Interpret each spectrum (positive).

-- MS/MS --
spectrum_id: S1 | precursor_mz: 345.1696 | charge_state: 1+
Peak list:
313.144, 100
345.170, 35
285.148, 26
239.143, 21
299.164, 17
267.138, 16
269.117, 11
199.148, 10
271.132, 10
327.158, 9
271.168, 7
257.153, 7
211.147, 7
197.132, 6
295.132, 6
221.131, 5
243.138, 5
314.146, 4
Ion formula probably C20H25O5+. Confidence 0.80. Retention time: 150 s.
Peak assignments: m/z 197.132 C15H17+; m/z 199.148 C15H19+; m/z 211.147 C16H19+; m/z 221.131 C17H17+; m/z 239.143 C17H19O+; m/z 243.138 C16H19O2+; m/z 257.153 C17H21O2+ (C3H4O3 lost); m/z 267.138 C18H19O2+ (C2H6O3 lost); m/z 269.117 C17H17O3+ (C3H8O2 lost); m/z 271.132 C17H19O3+ (C3H6O2 lost); m/z 271.168 C18H23O2+ (C2H2O3 lost); m/z 285.148 C18H21O3+ (C2H4O2 lost); m/z 295.132 C19H19O3+ (CH6O2 lost); m/z 299.164 C19H23O3+ (CH2O2 lost); m/z 313.144 C19H21O4+ (CH4O lost); m/z 327.158 C20H23O4+ (H2O lost); m/z 345.170 C20H25O5+ precursor

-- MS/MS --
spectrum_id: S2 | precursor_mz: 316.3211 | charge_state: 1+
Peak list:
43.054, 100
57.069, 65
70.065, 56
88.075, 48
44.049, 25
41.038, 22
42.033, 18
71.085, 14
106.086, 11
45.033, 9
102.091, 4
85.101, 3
Ion C19H42NO2+, likely [M+H]+ of C19H41NO2; structure open. Likely class: Organonitrogen compounds. Confidence 0.94. Retention time: 107 s.
Peak assignments: m/z 41.038 C3H5+; m/z 42.033 C2H4N+; m/z 43.054 C3H7+; m/z 44.049 C2H6N+; m/z 45.033 C2H5O+; m/z 57.069 C4H9+; m/z 70.065 C4H8N+; m/z 71.085 C5H11+; m/z 88.075 C4H10NO+; m/z 106.086 C4H12NO2+
Ranked candidates for C19H41NO2 [M+H]+: 2-[2-hydroxyethyl(pentadecyl)amino]ethanol, CCCCCCCCCCCCCCCN(CCO)CCO (0.44); 2-[2-hydroxyethyl(13-methyltetradecyl)amino]ethanol, CC(C)CCCCCCCCCCCCN(CCO)CCO (0.04); other (0.52)

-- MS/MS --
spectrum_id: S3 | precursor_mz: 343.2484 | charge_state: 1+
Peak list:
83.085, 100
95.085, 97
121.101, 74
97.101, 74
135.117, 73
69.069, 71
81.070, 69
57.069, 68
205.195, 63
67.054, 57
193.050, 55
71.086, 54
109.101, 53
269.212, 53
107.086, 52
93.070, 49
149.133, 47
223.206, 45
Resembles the [M+H-H2O]+ spectrum of MG 16:1 (m/z 311.2581); the precursor differs by +O2. That gives C19H35O5+. Suggests two more oxygens. The scaffold is a hypothesis. Retention time: 126 s.
Peak assignments: m/z 57.069 C4H9+; m/z 67.054 C5H7+; m/z 69.069 C5H9+; m/z 71.086 C5H11+; m/z 81.070 C6H9+; m/z 83.085 C6H11+; m/z 93.070 C7H9+; m/z 95.085 C7H11+; m/z 97.101 C7H13+; m/z 107.086 C8H11+; m/z 109.101 C8H13+; m/z 121.101 C9H13+; m/z 135.117 C10H15+; m/z 149.133 C11H17+; m/z 269.212 C16H29O3+ (C3H6O2 lost)

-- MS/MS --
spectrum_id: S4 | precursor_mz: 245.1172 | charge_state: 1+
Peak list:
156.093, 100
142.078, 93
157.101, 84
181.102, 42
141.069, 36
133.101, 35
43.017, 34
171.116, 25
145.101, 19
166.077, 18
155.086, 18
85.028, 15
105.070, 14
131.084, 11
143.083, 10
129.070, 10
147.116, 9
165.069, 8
Ion formula C15H17O3+; adduct and structure open. Confidence 1.00. Retention time: 165 s.
Peak assignments: m/z 43.017 C2H3O+; m/z 85.028 C4H5O2+; m/z 105.070 C8H9+; m/z 129.070 C10H9+; m/z 131.084 C10H11+; m/z 133.101 C10H13+; m/z 141.069 C11H9+; m/z 142.078 C11H10+•; m/z 145.101 C11H13+; m/z 147.116 C11H15+ (C4H2O3 lost); m/z 155.086 C12H11+ (C3H6O3 lost); m/z 156.093 C12H12+•; m/z 157.101 C12H13+ (C3H4O3 lost); m/z 165.069 C13H9+ (C2H8O3 lost); m/z 166.077 C13H10+•; m/z 171.116 C13H15+ (C2H2O3 lost); m/z 181.102 C14H13+ (CH2O2 + H2O lost)

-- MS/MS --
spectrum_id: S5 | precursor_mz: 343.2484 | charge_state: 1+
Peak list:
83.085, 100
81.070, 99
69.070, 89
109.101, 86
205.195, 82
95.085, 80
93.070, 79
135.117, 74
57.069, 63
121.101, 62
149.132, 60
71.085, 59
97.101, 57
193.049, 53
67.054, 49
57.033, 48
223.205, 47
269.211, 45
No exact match. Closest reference: MG 16:1 ([M+H-H2O]+ 311.2581), shifted by +31.9898 (+O2). Ion formula C19H35O5+. Reads as two more oxygens. The formula is firmer than the structure. Retention time: 127 s.
Peak assignments: m/z 57.033 C3H5O+; m/z 57.069 C4H9+; m/z 67.054 C5H7+; m/z 69.070 C5H9+; m/z 71.085 C5H11+; m/z 81.070 C6H9+; m/z 83.085 C6H11+; m/z 93.070 C7H9+; m/z 95.085 C7H11+; m/z 97.101 C7H13+; m/z 109.101 C8H13+; m/z 121.101 C9H13+; m/z 135.117 C10H15+; m/z 149.132 C11H17+; m/z 269.211 C16H29O3+ (C3H6O2 lost)

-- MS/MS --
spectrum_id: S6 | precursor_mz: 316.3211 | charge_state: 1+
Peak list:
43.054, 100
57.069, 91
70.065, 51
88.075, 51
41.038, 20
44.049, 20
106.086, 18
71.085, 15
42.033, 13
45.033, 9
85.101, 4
Ion C19H42NO2+, likely [M+H]+ of C19H41NO2; structure open. Likely class: Organonitrogen compounds. Confidence 0.94. Retention time: 103 s.
Peak assignments: m/z 41.038 C3H5+; m/z 42.033 C2H4N+; m/z 43.054 C3H7+; m/z 44.049 C2H6N+; m/z 45.033 C2H5O+; m/z 57.069 C4H9+; m/z 70.065 C4H8N+; m/z 71.085 C5H11+; m/z 85.101 C6H13+; m/z 88.075 C4H10NO+; m/z 106.086 C4H12NO2+
Ranked candidates for C19H41NO2 [M+H]+: 2-[2-hydroxyethyl(pentadecyl)amino]ethanol, CCCCCCCCCCCCCCCN(CCO)CCO (0.44); 2-[2-hydroxyethyl(13-methyltetradecyl)amino]ethanol, CC(C)CCCCCCCCCCCCN(CCO)CCO (0.04); other (0.52)

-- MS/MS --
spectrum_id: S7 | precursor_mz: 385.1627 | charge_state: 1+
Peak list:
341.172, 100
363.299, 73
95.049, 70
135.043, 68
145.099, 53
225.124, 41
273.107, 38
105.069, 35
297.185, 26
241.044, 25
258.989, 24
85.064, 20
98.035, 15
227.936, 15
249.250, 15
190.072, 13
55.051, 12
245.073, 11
Ion formula C20H26NaO6+; adduct and structure open. Confidence 0.90. Retention time: 114 s.
Peak assignments: m/z 85.064 C5H9O+; m/z 95.049 C6H7O+; m/z 105.069 C8H9+; m/z 135.043 C8H7O2+; m/z 225.124 C14H18NaO+; m/z 273.107 C14H18NaO4+; m/z 341.172 C19H26NaO4+ (CO2 lost)

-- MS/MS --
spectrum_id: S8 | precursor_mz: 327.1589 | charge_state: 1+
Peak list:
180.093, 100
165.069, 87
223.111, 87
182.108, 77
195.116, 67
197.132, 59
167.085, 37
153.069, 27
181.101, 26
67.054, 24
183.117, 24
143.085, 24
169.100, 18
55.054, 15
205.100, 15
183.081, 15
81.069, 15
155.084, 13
Ion formula probably C20H23O4+. Another ion of the same compound would help confirm this. Confidence 0.55. Retention time: 148 s.
Peak assignments: m/z 55.054 C4H7+; m/z 67.054 C5H7+; m/z 81.069 C6H9+; m/z 143.085 C11H11+; m/z 153.069 C12H9+; m/z 155.084 C12H11+; m/z 165.069 C13H9+; m/z 167.085 C13H11+; m/z 169.100 C13H13+; m/z 180.093 C14H12+•; m/z 181.101 C14H13+; m/z 182.108 C14H14+•; m/z 183.081 C13H11O+; m/z 183.117 C14H15+; m/z 195.116 C15H15+; m/z 197.132 C15H17+; m/z 205.100 C16H13+; m/z 223.111 C16H15O+

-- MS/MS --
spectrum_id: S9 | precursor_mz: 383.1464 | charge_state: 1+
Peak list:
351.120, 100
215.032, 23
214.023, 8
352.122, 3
Ion C20H24NaO6+, likely [M+Na]+ of C20H24O6; structure open. Confidence 0.97. Retention time: 125 s.
Peak assignments: m/z 215.032 C10H8NaO4+; m/z 351.120 C19H20NaO5+ (CH4O lost)

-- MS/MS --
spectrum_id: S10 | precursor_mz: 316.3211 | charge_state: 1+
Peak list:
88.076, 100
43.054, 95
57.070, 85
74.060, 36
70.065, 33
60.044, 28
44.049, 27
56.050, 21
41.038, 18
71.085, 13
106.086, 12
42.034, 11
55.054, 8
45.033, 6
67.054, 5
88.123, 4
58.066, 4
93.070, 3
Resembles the [M+H]+ spectrum of 2,2'-(Tetradecylimino)diethanol (CCCCCCCCCCCCCCN(CCO)CCO, m/z 302.3054); the precursor differs by +CH2. That gives C19H41NO2 ([M+H]+). Likely change: one more CH2 (methylated form or homolog). The link is tentative. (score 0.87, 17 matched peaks). Retention time: 101 s.
Peak assignments: m/z 41.038 C3H5+; m/z 42.034 C2H4N+; m/z 43.054 C3H7+; m/z 44.049 C2H6N+; m/z 45.033 C2H5O+; m/z 55.054 C4H7+; m/z 56.050 C3H6N+; m/z 57.070 C4H9+; m/z 60.044 C2H6NO+; m/z 70.065 C4H8N+; m/z 71.085 C5H11+; m/z 74.060 C3H8NO+; m/z 88.076 C4H10NO+; m/z 106.086 C4H12NO2+

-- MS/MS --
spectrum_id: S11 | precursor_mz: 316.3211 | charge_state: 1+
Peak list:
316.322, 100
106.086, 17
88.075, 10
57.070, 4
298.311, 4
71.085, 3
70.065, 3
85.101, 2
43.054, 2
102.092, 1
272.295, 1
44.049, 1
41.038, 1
Ion formula C19H42NO2+; adduct and structure open. Confidence 1.00. Retention time: 108 s.
Peak assignments: m/z 43.054 C3H7+; m/z 57.070 C4H9+; m/z 71.085 C5H11+; m/z 85.101 C6H13+; m/z 272.295 C17H38NO+ (C2H4O lost); m/z 298.311 C19H40NO+ (H2O lost); m/z 316.322 C19H42NO2+ precursor

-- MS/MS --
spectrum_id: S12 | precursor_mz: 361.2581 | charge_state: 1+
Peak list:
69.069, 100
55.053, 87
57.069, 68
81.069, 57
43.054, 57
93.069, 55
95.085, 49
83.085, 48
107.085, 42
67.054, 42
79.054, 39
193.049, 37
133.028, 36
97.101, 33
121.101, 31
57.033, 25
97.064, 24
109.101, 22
Ion C19H37O6+, likely [M+H]+ of C19H36O6; structure open. Confidence 1.00. Retention time: 129 s.
Peak assignments: m/z 43.054 C3H7+; m/z 55.053 C4H7+; m/z 57.033 C3H5O+; m/z 57.069 C4H9+; m/z 67.054 C5H7+; m/z 69.069 C5H9+; m/z 79.054 C6H7+; m/z 81.069 C6H9+; m/z 83.085 C6H11+; m/z 93.069 C7H9+; m/z 95.085 C7H11+; m/z 97.064 C6H9O+; m/z 97.101 C7H13+; m/z 107.085 C8H11+; m/z 109.101 C8H13+; m/z 121.101 C9H13+; m/z 133.028 C8H5O2+

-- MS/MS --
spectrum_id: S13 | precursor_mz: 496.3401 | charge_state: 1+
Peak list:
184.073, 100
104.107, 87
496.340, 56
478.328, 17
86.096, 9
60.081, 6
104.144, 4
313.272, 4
lysophosphatidylcholine; LPC 16:0; C24H50NO7P; [M+H]+. Retention time: 147 s.
Peak assignments: m/z 60.081 C3H10N+; m/z 86.096 C5H12N+; m/z 104.107 C5H14NO+; m/z 184.073 C5H15NO4P+; m/z 478.328 C24H49NO6P+ (H2O lost); m/z 496.340 C24H51NO7P+ precursor

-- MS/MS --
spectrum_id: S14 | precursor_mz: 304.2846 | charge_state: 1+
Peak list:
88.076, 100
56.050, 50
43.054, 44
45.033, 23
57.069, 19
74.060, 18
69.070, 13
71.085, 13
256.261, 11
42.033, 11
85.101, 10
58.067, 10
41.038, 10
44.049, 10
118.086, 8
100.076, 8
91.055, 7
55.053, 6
Ion formula C17H38NO3+; adduct and structure open. Likely class: Organonitrogen compounds. Confidence 0.98. Retention time: 100 s.
Peak assignments: m/z 41.038 C3H5+; m/z 42.033 C2H4N+; m/z 43.054 C3H7+; m/z 44.049 C2H6N+; m/z 45.033 C2H5O+; m/z 55.053 C4H7+; m/z 56.050 C3H6N+; m/z 57.069 C4H9+; m/z 69.070 C5H9+; m/z 71.085 C5H11+; m/z 74.060 C3H8NO+; m/z 85.101 C6H13+; m/z 88.076 C4H10NO+; m/z 100.076 C5H10NO+; m/z 118.086 C5H12NO2+; m/z 256.261 C16H34NO+ (CH4O2 lost)
Ranked candidates: dodecyl-bis(2-hydroxyethyl)-(hydroxymethyl)azanium, CCCCCCCCCCCC[N+](CO)(CCO)CCO as [M]+ (0.18); N,N-bis(2-hydroxyethyl)tridecan-1-amine oxide, CCCCCCCCCCCCC[N+]([O-])(CCO)CCO as [M+H]+ (0.05); CCCCCCCCCCCCO[N+](C)(CCO)CCO as [M]+ (in silico) (0.04); other (0.73)

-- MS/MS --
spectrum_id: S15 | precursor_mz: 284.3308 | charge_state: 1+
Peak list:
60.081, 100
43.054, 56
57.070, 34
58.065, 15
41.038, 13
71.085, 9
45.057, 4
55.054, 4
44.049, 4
Level 2: cetrimonium | C19H42N | [M]+ | C(CCCCCCCCCCCCC)CC[N+](C)(C)C Branching and double-bond position are not determined by this spectrum. Belongs to Organonitrogen compounds. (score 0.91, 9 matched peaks). Retention time: 124 s.
Peak assignments: m/z 41.038 C3H5+; m/z 43.054 C3H7+; m/z 44.049 C2H6N+; m/z 55.054 C4H7+; m/z 57.070 C4H9+; m/z 58.065 C3H8N+; m/z 60.081 C3H10N+; m/z 71.085 C5H11+

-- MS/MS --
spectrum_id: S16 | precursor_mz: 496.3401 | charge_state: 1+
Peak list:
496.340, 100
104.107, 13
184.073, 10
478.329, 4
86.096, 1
Ion formula C24H51NO7P+; adduct and structure open. Likely class: Glycerophospholipids. Confidence 1.00. Retention time: 144 s.
Peak assignments: m/z 86.096 C5H12N+; m/z 104.107 C5H14NO+; m/z 184.073 C5H15NO4P+; m/z 478.329 C24H49NO6P+ (H2O lost); m/z 496.340 C24H51NO7P+ precursor

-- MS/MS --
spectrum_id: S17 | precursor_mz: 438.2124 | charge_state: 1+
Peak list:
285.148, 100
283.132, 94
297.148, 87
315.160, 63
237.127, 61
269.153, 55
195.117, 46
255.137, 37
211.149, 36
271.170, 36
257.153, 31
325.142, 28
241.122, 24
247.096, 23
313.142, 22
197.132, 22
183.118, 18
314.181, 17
Ion C22H32NO8+, likely [M+NH4]+ of C22H28O8; structure open. Confidence 0.95. Retention time: 112 s.
Peak assignments: m/z 195.117 C15H15+; m/z 197.132 C15H17+; m/z 237.127 C17H17O+; m/z 241.122 C16H17O2+; m/z 247.096 C14H15O4+; m/z 255.137 C17H19O2+; m/z 257.153 C17H21O2+; m/z 269.153 C18H21O2+; m/z 271.170 C18H23O2+; m/z 285.148 C18H21O3+; m/z 297.148 C19H21O3+; m/z 313.142 C19H21O4+; m/z 315.160 C19H23O4+; m/z 325.142 C20H21O4+

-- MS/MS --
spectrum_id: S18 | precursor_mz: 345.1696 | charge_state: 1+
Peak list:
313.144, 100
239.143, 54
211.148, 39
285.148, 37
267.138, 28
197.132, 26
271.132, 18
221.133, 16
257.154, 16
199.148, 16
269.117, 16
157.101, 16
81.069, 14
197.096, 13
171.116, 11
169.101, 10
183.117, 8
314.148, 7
Ion formula probably C20H25O5+. Confidence 0.80. Retention time: 153 s.
Peak assignments: m/z 81.069 C6H9+; m/z 157.101 C12H13+; m/z 169.101 C13H13+; m/z 171.116 C13H15+; m/z 183.117 C14H15+; m/z 197.096 C14H13O+; m/z 197.132 C15H17+; m/z 199.148 C15H19+; m/z 211.148 C16H19+; m/z 221.133 C17H17+; m/z 239.143 C17H19O+; m/z 257.154 C17H21O2+ (C3H4O3 lost); m/z 267.138 C18H19O2+ (C2H6O3 lost); m/z 269.117 C17H17O3+ (C3H8O2 lost); m/z 271.132 C17H19O3+ (C3H6O2 lost); m/z 285.148 C18H21O3+ (C2H4O2 lost); m/z 313.144 C19H21O4+ (CH4O lost)

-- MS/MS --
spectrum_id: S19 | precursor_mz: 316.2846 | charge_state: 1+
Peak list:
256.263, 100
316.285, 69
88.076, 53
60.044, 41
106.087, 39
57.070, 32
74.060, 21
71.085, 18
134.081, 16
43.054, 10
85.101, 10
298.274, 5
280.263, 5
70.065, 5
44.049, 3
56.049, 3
Ion formula C18H38NO3+; adduct and structure open. Confidence 1.00. Retention time: 100 s.
Peak assignments: m/z 43.054 C3H7+; m/z 57.070 C4H9+; m/z 60.044 C2H6NO+; m/z 70.065 C4H8N+; m/z 71.085 C5H11+; m/z 74.060 C3H8NO+; m/z 85.101 C6H13+; m/z 88.076 C4H10NO+; m/z 106.087 C4H12NO2+; m/z 134.081 C5H12NO3+; m/z 256.263 C16H34NO+ (C2H4O2 lost); m/z 280.263 C18H34NO+ (2 H2O lost); m/z 298.274 C18H36NO2+ (H2O lost); m/z 316.285 C18H38NO3+ precursor
Ranked candidates for C18H37NO3 [M+H]+: N,N-bis(2-hydroxyethyl)tetradecanamide, CCCCCCCCCCCCCC(=O)N(CCO)CCO (0.24); other (0.76)

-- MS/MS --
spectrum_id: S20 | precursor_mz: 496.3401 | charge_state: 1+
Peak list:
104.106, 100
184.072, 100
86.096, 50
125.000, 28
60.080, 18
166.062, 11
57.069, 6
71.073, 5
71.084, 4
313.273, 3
Lipid: LPC 16:0 (C24H50NO7P, [M+H]+). Retention time: 145 s.
Peak assignments: m/z 57.069 C4H9+; m/z 60.080 C3H10N+; m/z 86.096 C5H12N+; m/z 104.106 C5H14NO+; m/z 125.000 C2H6O4P+; m/z 166.062 C5H13NO3P+; m/z 184.072 C5H15NO4P+

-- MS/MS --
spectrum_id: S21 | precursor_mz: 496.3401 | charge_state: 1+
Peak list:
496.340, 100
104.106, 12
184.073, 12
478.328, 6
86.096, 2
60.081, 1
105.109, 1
LPC 16:0, C24H50NO7P, [M+H]+; lysophosphatidylcholine by its class-specific fragments. Retention time: 147 s.
Peak assignments: m/z 60.081 C3H10N+; m/z 86.096 C5H12N+; m/z 104.106 C5H14NO+; m/z 184.073 C5H15NO4P+; m/z 478.328 C24H49NO6P+ (H2O lost); m/z 496.340 C24H51NO7P+ precursor

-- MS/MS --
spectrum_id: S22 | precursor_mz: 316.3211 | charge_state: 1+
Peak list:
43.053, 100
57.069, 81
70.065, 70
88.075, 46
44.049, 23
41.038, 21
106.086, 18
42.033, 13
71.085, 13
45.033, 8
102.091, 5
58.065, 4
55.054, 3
Ion C19H42NO2+, likely [M+H]+ of C19H41NO2; structure open. Likely class: Organonitrogen compounds. Confidence 0.94. Retention time: 105 s.
Peak assignments: m/z 41.038 C3H5+; m/z 42.033 C2H4N+; m/z 43.053 C3H7+; m/z 44.049 C2H6N+; m/z 45.033 C2H5O+; m/z 57.069 C4H9+; m/z 70.065 C4H8N+; m/z 71.085 C5H11+; m/z 88.075 C4H10NO+; m/z 102.091 C5H12NO+; m/z 106.086 C4H12NO2+
Ranked candidates for C19H41NO2 [M+H]+: 2-[2-hydroxyethyl(pentadecyl)amino]ethanol, CCCCCCCCCCCCCCCN(CCO)CCO (0.44); 2-[2-hydroxyethyl(13-methyltetradecyl)amino]ethanol, CC(C)CCCCCCCCCCCCN(CCO)CCO (0.04); other (0.52)

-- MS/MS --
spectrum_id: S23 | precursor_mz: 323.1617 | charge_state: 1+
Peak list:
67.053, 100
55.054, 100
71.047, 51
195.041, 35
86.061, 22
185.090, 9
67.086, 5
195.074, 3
Ion formula C19H24NaO3+; adduct and structure open. Another ion of the same compound would help confirm this. Confidence 0.97. Retention time: 161 s.
Peak assignments: m/z 55.054 C4H7+; m/z 67.053 C5H7+; m/z 195.041 C11H8NaO2+

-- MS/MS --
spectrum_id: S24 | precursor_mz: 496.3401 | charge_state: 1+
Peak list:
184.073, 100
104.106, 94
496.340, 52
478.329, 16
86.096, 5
Lipid: LPC 16:0 (C24H50NO7P, [M+H]+). Retention time: 144 s.
Peak assignments: m/z 86.096 C5H12N+; m/z 104.106 C5H14NO+; m/z 184.073 C5H15NO4P+; m/z 478.329 C24H49NO6P+ (H2O lost); m/z 496.340 C24H51NO7P+ precursor

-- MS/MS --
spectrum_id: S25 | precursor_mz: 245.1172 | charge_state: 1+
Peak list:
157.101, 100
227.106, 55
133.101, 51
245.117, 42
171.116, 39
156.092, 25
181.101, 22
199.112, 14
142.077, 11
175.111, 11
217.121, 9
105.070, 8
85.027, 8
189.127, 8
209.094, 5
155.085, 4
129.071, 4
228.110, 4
Ion formula C15H17O3+; adduct and structure open. Confidence 1.00. Retention time: 168 s.
Peak assignments: m/z 85.027 C4H5O2+; m/z 105.070 C8H9+; m/z 133.101 C10H13+; m/z 142.077 C11H10+•; m/z 155.085 C12H11+ (C3H6O3 lost); m/z 156.092 C12H12+•; m/z 157.101 C12H13+ (C3H4O3 lost); m/z 171.116 C13H15+ (C2H2O3 lost); m/z 175.111 C12H15O+ (C3H2O2 lost); m/z 181.101 C14H13+ (CH2O2 + H2O lost); m/z 189.127 C13H17O+ (C2O2 lost); m/z 199.112 C14H15O+ (CH2O2 lost); m/z 217.121 C14H17O2+ (CO lost); m/z 227.106 C15H15O2+ (H2O lost); m/z 245.117 C15H17O3+ precursor

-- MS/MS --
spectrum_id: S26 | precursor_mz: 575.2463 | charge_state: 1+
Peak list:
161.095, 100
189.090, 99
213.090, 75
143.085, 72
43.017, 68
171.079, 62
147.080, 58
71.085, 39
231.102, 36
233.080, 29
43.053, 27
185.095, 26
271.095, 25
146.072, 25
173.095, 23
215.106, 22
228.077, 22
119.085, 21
Ion C28H40NaO11+, likely [M+Na]+ of C28H40O11; structure open. Another ion of the same compound would help confirm this. Confidence 0.93. Retention time: 166 s.
Peak assignments: m/z 43.017 C2H3O+; m/z 43.053 C3H7+; m/z 71.085 C5H11+; m/z 119.085 C9H11+; m/z 143.085 C11H11+; m/z 146.072 C10H10O+•; m/z 147.080 C10H11O+; m/z 161.095 C11H13O+; m/z 171.079 C12H11O+; m/z 173.095 C12H13O+; m/z 185.095 C13H13O+; m/z 189.090 C12H13O2+; m/z 213.090 C14H13O2+; m/z 215.106 C14H15O2+; m/z 231.102 C14H15O3+; m/z 233.080 C13H13O4+

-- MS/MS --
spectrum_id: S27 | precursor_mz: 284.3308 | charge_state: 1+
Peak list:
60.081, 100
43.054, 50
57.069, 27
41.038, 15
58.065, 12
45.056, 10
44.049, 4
C19H42N, seen as [M]+. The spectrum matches cetrimonium, CCCCCCCCCCCCCCCC[N+](C)(C)C (MSI level 2). The spectrum does not place double bonds or branches. (Organic nitrogen compounds / Organonitrogen compounds). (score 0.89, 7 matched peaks). Retention time: 122 s.
Peak assignments: m/z 41.038 C3H5+; m/z 43.054 C3H7+; m/z 44.049 C2H6N+; m/z 57.069 C4H9+; m/z 58.065 C3H8N+; m/z 60.081 C3H10N+

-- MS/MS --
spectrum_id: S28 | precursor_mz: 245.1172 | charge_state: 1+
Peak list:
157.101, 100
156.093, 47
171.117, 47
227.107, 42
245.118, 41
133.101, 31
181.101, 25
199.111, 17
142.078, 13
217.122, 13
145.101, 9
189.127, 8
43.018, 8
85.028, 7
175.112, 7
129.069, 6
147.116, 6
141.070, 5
Ion formula C15H17O3+; adduct and structure open. Confidence 1.00. Retention time: 163 s.
Peak assignments: m/z 43.018 C2H3O+; m/z 85.028 C4H5O2+; m/z 129.069 C10H9+; m/z 133.101 C10H13+; m/z 141.070 C11H9+; m/z 142.078 C11H10+•; m/z 145.101 C11H13+; m/z 147.116 C11H15+ (C4H2O3 lost); m/z 156.093 C12H12+•; m/z 157.101 C12H13+ (C3H4O3 lost); m/z 171.117 C13H15+ (C2H2O3 lost); m/z 175.112 C12H15O+ (C3H2O2 lost); m/z 181.101 C14H13+ (CH2O2 + H2O lost); m/z 189.127 C13H17O+ (C2O2 lost); m/z 199.111 C14H15O+ (CH2O2 lost); m/z 217.122 C14H17O2+ (CO lost); m/z 227.107 C15H15O2+ (H2O lost); m/z 245.118 C15H17O3+ precursor

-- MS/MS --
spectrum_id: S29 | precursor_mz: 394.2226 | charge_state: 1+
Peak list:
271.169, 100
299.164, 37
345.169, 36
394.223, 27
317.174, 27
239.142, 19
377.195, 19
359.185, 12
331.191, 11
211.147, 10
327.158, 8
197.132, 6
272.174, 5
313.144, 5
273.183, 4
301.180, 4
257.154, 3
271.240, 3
Ion C21H32NO6+, likely [M+NH4]+ of C21H28O6; structure open. Likely class: Prenol lipids. Confidence 0.99. Retention time: 144 s.
Peak assignments: m/z 197.132 C15H17+; m/z 211.147 C16H19+; m/z 271.169 C18H23O2+; m/z 299.164 C19H23O3+ (C2H9NO3 lost); m/z 313.144 C19H21O4+ (C2H11NO2 lost); m/z 317.174 C19H25O4+ (C2H7NO2 lost); m/z 327.158 C20H23O4+ (CH9NO2 lost); m/z 331.191 C20H27O4+ (CH5NO2 lost); m/z 345.169 C20H25O5+ (CH7NO lost); m/z 359.185 C21H27O5+ (H2O + NH3 lost); m/z 377.195 C21H29O6+ (NH3 lost); m/z 394.223 C21H32NO6+ precursor

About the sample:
Sample origin: Thapsia garganica
Preparation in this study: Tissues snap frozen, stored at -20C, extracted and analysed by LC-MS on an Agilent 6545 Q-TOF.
Title: Thapsia Chemical Defense
Tags: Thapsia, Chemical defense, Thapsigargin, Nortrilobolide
